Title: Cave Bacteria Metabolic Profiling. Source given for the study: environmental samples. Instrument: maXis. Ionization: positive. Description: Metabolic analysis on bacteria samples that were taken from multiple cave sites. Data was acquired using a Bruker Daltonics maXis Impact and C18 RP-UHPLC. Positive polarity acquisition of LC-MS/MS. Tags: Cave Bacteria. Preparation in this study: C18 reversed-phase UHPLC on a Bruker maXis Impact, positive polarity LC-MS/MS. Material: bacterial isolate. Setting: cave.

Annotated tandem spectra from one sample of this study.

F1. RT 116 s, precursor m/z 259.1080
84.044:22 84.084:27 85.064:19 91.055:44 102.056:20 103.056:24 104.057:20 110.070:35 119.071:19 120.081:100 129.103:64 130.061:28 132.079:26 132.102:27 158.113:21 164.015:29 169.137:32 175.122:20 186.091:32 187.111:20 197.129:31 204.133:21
The ion is C14H15N2O3+. Another ion of the same compound would help confirm this. Confidence 0.93.
Peak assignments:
  m/z 84.044 C4H6NO+
  m/z 85.064 C5H9O+
  m/z 91.055 C7H7+
  m/z 102.056 C4H8NO2+
  m/z 103.056 C8H7+
  m/z 120.081 C8H10N+
  m/z 132.079 C9H10N+
  m/z 175.122 C11H15N2+
  m/z 186.091 C12H12NO+
  m/z 187.111 C13H15O+

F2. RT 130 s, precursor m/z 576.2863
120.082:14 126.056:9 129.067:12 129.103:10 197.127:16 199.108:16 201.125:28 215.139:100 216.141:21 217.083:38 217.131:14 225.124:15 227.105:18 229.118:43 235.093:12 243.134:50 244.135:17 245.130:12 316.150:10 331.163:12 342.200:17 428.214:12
C24H42N5O11+; most likely C24H41N5O11 as [M+H]+. No structure assigned. Class: Polypeptides. Confidence 0.95.
Peak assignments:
  m/z 120.082 C8H10N+
  m/z 126.056 C6H8NO2+
  m/z 129.067 C5H9N2O2+
  m/z 129.103 C6H13N2O+
  m/z 197.127 C10H17N2O2+
  m/z 199.108 C9H15N2O3+
  m/z 201.125 C9H17N2O3+
  m/z 215.139 C10H19N2O3+
  m/z 217.083 C8H13N2O5+
  m/z 217.131 C8H17N4O3+
  m/z 225.124 C11H17N2O3+
  m/z 229.118 C10H17N2O4+
  m/z 235.093 C8H15N2O6+
  m/z 243.134 C11H19N2O4+
  m/z 245.130 C14H17N2O2+

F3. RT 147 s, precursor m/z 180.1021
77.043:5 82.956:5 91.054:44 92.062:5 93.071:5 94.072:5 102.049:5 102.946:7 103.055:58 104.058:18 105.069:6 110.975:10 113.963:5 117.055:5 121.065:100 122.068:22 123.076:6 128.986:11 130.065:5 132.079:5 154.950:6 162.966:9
The ion is C10H14NO2+. Confidence 1.00.
Peak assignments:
  m/z 91.054 C7H7+
  m/z 93.071 C7H9+
  m/z 103.055 C8H7+
  m/z 105.069 C8H9+
  m/z 121.065 C8H9O+
  m/z 130.065 C9H8N+
  m/z 132.079 C9H10N+

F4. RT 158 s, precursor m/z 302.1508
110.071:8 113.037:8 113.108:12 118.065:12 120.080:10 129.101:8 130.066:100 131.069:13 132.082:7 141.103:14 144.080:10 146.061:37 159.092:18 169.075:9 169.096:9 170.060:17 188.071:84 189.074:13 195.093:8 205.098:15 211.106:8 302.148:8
C16H20N3O3+; most likely C16H19N3O3 as [M+H]+. No structure assigned. Class: Carboxylic acids and derivatives. Confidence 0.72.
Chance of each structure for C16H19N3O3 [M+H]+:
  prolyltryptophan, O=C(O)C(Cc1c[nH]c2ccccc12)NC(=O)C1CCCN1 (0.37)
  none of these (0.63)
Peak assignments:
  m/z 110.071 C5H8N3+
  m/z 113.037 C4H5N2O2+
  m/z 113.108 C6H13N2+
  m/z 118.065 C8H8N+
  m/z 120.080 C8H10N+
  m/z 129.101 C6H13N2O+
  m/z 130.066 C9H8N+
  m/z 132.082 C9H10N+
  m/z 141.103 C7H13N2O+
  m/z 144.080 C10H10N+
  m/z 146.061 C9H8NO+
  m/z 159.092 C10H11N2+
  m/z 169.075 C11H9N2+
  m/z 169.096 C8H13N2O2+
  m/z 170.060 C11H8NO+
  m/z 188.071 C11H10NO2+
  m/z 195.093 C13H11N2+
  m/z 205.098 C11H13N2O2+
  m/z 211.106 C10H15N2O3+
  m/z 302.148 C16H20N3O3+ (precursor)

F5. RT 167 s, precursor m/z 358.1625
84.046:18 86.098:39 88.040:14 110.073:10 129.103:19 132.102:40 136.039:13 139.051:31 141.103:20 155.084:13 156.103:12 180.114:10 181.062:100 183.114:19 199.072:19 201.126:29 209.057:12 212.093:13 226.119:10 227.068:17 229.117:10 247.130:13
The ion is C15H24N3O7+. Confidence 0.94.
Peak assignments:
  m/z 84.046 C4H6NO+
  m/z 86.098 C5H12N+
  m/z 88.040 C3H6NO2+
  m/z 129.103 C6H13N2O+
  m/z 132.102 C6H14NO2+
  m/z 136.039 C7H6NO2+
  m/z 139.051 C6H7N2O2+
  m/z 141.103 C7H13N2O+
  m/z 155.084 C12H11+
  m/z 156.103 C8H14NO2+
  m/z 180.114 C9H14N3O+
  m/z 181.062 C8H9N2O3+
  m/z 183.114 C9H15N2O2+
  m/z 199.072 C8H11N2O4+
  m/z 209.057 C9H9N2O4+
  m/z 212.093 C10H14NO4+
  m/z 226.119 C10H16N3O3+
  m/z 227.068 C9H11N2O5+
  m/z 229.117 C10H17N2O4+
  m/z 247.130 C10H19N2O5+

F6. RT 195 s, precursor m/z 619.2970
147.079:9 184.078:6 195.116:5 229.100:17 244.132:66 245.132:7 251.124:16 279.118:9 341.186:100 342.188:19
C29H43N6O7S+; most likely C29H42N6O7S as [M+H]+. No structure assigned. Class: Polypeptides. Confidence 0.94.
Chance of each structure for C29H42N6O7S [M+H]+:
  CSCCC(N)C(=O)NC(Cc1ccccc1)C(=O)N1CCCC1C(=O)N1CCCC1C(=O)NC(CCC(N)=O)C(=O)O (in silico) (0.22)
  none of these (0.78)
Peak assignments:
  m/z 184.078 C9H14NOS+

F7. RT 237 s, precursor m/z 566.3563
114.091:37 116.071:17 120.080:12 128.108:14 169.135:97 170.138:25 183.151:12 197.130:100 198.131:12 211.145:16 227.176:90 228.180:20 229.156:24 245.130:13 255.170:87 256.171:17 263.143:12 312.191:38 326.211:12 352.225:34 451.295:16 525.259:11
C28H48N5O7+; most likely C28H47N5O7 as [M+H]+. No structure assigned. Class: Polypeptides. Confidence 0.93.
Peak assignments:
  m/z 114.091 C6H12NO+
  m/z 116.071 C5H10NO2+
  m/z 120.080 C8H10N+
  m/z 128.108 C7H14NO+
  m/z 169.135 C9H17N2O+
  m/z 183.151 C10H19N2O+
  m/z 211.145 C11H19N2O2+
  m/z 227.176 C12H23N2O2+
  m/z 229.156 C11H21N2O3+
  m/z 255.170 C13H23N2O3+
  m/z 263.143 C19H19O+
  m/z 352.225 C18H30N3O4+
  m/z 451.295 C23H39N4O5+

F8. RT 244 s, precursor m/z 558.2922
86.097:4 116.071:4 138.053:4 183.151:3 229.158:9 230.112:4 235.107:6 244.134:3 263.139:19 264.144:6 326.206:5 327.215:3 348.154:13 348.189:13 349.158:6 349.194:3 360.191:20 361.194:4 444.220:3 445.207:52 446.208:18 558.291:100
C26H41N5NaO7+; most likely C26H41N5O7 as [M+Na]+. No structure assigned. Confidence 0.93.
Peak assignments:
  m/z 86.097 C5H12N+
  m/z 116.071 C5H10NO2+
  m/z 183.151 C10H19N2O+
  m/z 244.134 C15H18NO2+
  m/z 558.291 C26H41N5NaO7+ (precursor)

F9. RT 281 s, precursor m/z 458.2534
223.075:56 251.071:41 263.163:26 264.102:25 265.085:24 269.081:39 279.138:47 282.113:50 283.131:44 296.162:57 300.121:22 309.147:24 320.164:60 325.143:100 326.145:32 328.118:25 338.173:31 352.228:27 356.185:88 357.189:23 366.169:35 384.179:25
C26H36NO6+; most likely C26H35NO6 as [M+H]+. No structure assigned. Confidence 0.91.
Peak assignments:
  m/z 223.075 C15H11O2+
  m/z 251.071 C16H11O3+
  m/z 263.163 C16H23O3+
  m/z 269.081 C16H13O4+
  m/z 279.138 C19H19O2+
  m/z 282.113 C17H16NO3+
  m/z 283.131 C18H19O3+
  m/z 300.121 C17H18NO4+
  m/z 309.147 C20H21O3+
  m/z 325.143 C20H21O4+
  m/z 328.118 C18H18NO5+
  m/z 338.173 C21H24NO3+
  m/z 352.228 C23H30NO2+
  m/z 356.185 C21H26NO4+
  m/z 384.179 C22H26NO5+

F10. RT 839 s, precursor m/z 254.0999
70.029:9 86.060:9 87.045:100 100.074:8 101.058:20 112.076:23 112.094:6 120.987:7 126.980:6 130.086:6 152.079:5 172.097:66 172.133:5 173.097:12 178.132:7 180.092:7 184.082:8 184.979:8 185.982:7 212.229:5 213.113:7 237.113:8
The ion is C10H17NNaO5+. Another ion of the same compound would help confirm this. Confidence 0.93.
Peak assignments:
  m/z 70.029 C3H4NO+
  m/z 86.060 C4H8NO+
  m/z 87.045 C4H7O2+
  m/z 100.074 C5H10NO+
  m/z 101.058 C5H9O2+
  m/z 112.076 C6H10NO+
  m/z 130.086 C6H12NO2+
  m/z 172.097 C8H14NO3+
